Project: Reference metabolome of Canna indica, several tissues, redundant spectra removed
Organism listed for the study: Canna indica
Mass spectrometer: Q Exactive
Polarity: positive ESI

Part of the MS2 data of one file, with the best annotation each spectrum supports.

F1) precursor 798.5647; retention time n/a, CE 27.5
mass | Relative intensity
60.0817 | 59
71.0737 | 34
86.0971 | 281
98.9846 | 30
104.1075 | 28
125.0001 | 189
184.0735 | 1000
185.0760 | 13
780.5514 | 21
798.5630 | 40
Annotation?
[M+H]+ of PC 36:4;O, C44H80NO9P.
Peak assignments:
- m/z 798.5630 precursor
- m/z 184.0735 C5H15NO4P+
- m/z 125.0001 C2H6O4P+
- m/z 86.0971 C5H12N+
- m/z 60.0817 C3H10N+

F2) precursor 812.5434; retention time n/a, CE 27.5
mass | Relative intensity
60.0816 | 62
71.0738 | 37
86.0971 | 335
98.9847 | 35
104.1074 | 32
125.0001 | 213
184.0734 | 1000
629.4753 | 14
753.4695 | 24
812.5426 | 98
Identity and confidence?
Composition C44H79NO10P+; not identified further. Likely class: Glycerophospholipids.
Peak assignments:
- m/z 812.5426 precursor
- m/z 184.0734 C5H15NO4P+
- m/z 125.0001 C2H6O4P+
- m/z 86.0971 C5H12N+
- m/z 60.0816 C3H10N+

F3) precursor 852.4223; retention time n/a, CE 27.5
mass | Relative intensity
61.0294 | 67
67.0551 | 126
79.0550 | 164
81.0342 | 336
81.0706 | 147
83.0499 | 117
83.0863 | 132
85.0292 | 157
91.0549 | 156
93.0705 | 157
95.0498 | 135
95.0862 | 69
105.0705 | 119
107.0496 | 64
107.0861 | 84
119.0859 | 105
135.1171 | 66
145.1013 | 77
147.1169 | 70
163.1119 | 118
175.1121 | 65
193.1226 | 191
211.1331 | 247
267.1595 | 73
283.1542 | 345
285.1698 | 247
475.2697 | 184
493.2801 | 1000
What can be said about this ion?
Likely formula C39H62O19 ([M+NH4]+, ion C39H66NO19+).
Peak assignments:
- m/z 493.2801 C27H41O8+
- m/z 475.2697 C27H39O7+
- m/z 285.1698 C15H25O5+
- m/z 283.1542 C15H23O5+
- m/z 267.1595 C15H23O4+
- m/z 211.1331 C12H19O3+
- m/z 193.1226 C12H17O2+
- m/z 175.1121 C12H15O+
- m/z 163.1119 C11H15O+
- m/z 147.1169 C11H15+
- m/z 145.1013 C11H13+
- m/z 135.1171 C10H15+
- m/z 119.0859 C9H11+
- m/z 107.0861 C8H11+
- m/z 107.0496 C7H7O+
- m/z 105.0705 C8H9+
- m/z 95.0862 C7H11+
- m/z 95.0498 C6H7O+
- m/z 93.0705 C7H9+
- m/z 91.0549 C7H7+
- m/z 85.0292 C4H5O2+
- m/z 83.0863 C6H11+
- m/z 83.0499 C5H7O+
- m/z 81.0706 C6H9+
- m/z 81.0342 C5H5O+
- m/z 79.0550 C6H7+
- m/z 67.0551 C5H7+
- m/z 61.0294 C2H5O2+

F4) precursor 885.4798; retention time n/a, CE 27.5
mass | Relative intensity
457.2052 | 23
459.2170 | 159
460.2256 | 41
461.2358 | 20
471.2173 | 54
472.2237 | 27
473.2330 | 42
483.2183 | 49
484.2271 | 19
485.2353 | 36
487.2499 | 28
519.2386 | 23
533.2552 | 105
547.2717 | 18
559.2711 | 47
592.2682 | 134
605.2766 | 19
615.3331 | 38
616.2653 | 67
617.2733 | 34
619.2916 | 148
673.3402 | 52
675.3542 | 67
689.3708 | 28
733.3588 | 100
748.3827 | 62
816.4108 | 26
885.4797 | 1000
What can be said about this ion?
Unknown.

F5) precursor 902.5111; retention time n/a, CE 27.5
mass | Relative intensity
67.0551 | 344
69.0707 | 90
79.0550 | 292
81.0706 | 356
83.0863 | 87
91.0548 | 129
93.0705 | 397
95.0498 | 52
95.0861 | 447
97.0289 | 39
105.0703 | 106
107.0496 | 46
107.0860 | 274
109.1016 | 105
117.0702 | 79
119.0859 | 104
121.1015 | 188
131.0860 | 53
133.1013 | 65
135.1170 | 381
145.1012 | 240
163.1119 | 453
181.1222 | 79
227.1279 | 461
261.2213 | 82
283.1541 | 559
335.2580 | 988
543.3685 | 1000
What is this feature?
Likely formula C45H72O17 ([M+NH4]+, ion C45H76NO17+).
Peak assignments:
- m/z 543.3685 C33H51O6+
- m/z 283.1541 C15H23O5+
- m/z 261.2213 C18H29O+
- m/z 227.1279 C12H19O4+
- m/z 181.1222 C11H17O2+
- m/z 163.1119 C11H15O+
- m/z 145.1012 C11H13+
- m/z 135.1170 C10H15+
- m/z 133.1013 C10H13+
- m/z 131.0860 C10H11+
- m/z 121.1015 C9H13+
- m/z 119.0859 C9H11+
- m/z 117.0702 C9H9+
- m/z 109.1016 C8H13+
- m/z 107.0860 C8H11+
- m/z 107.0496 C7H7O+
- m/z 105.0703 C8H9+
- m/z 95.0861 C7H11+
- m/z 95.0498 C6H7O+
- m/z 93.0705 C7H9+
- m/z 91.0548 C7H7+
- m/z 83.0863 C6H11+
- m/z 81.0706 C6H9+
- m/z 79.0550 C6H7+
- m/z 69.0707 C5H9+
- m/z 67.0551 C5H7+

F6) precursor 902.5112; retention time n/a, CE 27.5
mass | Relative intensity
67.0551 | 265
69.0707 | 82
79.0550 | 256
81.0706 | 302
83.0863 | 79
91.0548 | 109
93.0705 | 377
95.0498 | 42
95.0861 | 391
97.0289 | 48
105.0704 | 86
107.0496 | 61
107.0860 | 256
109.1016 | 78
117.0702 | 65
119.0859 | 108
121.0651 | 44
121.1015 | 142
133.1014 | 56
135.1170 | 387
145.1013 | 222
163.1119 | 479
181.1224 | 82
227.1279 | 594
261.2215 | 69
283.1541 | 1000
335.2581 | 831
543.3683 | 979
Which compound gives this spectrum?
Likely formula C45H72O17 ([M+NH4]+, ion C45H76NO17+).
Peak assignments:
- m/z 543.3683 C33H51O6+
- m/z 283.1541 C15H23O5+
- m/z 261.2215 C18H29O+
- m/z 227.1279 C12H19O4+
- m/z 181.1224 C11H17O2+
- m/z 163.1119 C11H15O+
- m/z 145.1013 C11H13+
- m/z 135.1170 C10H15+
- m/z 133.1014 C10H13+
- m/z 121.1015 C9H13+
- m/z 121.0651 C8H9O+
- m/z 119.0859 C9H11+
- m/z 117.0702 C9H9+
- m/z 109.1016 C8H13+
- m/z 107.0860 C8H11+
- m/z 107.0496 C7H7O+
- m/z 105.0704 C8H9+
- m/z 97.0289 C5H5O2+
- m/z 95.0861 C7H11+
- m/z 95.0498 C6H7O+
- m/z 93.0705 C7H9+
- m/z 91.0548 C7H7+
- m/z 83.0863 C6H11+
- m/z 81.0706 C6H9+
- m/z 79.0550 C6H7+
- m/z 69.0707 C5H9+
- m/z 67.0551 C5H7+

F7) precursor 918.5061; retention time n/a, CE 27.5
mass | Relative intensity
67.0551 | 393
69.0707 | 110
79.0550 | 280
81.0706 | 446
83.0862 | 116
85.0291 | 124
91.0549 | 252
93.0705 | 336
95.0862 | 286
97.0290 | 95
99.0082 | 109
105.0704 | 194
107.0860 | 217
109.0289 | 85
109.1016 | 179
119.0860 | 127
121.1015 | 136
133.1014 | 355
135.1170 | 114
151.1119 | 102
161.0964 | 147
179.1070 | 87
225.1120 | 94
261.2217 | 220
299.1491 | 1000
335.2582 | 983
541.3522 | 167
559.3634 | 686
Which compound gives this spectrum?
Likely formula C45H72O18 ([M+NH4]+, ion C45H76NO18+).
Peak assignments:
- m/z 559.3634 C33H51O7+
- m/z 335.2582 C21H35O3+
- m/z 299.1491 C15H23O6+
- m/z 261.2217 C18H29O+
- m/z 225.1120 C12H17O4+
- m/z 179.1070 C11H15O2+
- m/z 161.0964 C11H13O+
- m/z 151.1119 C10H15O+
- m/z 135.1170 C10H15+
- m/z 133.1014 C10H13+
- m/z 121.1015 C9H13+
- m/z 119.0860 C9H11+
- m/z 109.1016 C8H13+
- m/z 109.0289 C6H5O2+
- m/z 107.0860 C8H11+
- m/z 105.0704 C8H9+
- m/z 99.0082 C4H3O3+
- m/z 97.0290 C5H5O2+
- m/z 95.0862 C7H11+
- m/z 93.0705 C7H9+
- m/z 91.0549 C7H7+
- m/z 85.0291 C4H5O2+
- m/z 83.0862 C6H11+
- m/z 81.0706 C6H9+
- m/z 79.0550 C6H7+
- m/z 69.0707 C5H9+
- m/z 67.0551 C5H7+

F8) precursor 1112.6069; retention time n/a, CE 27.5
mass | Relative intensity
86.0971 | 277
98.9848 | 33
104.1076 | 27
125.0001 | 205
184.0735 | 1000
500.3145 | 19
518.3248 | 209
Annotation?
Unassigned.
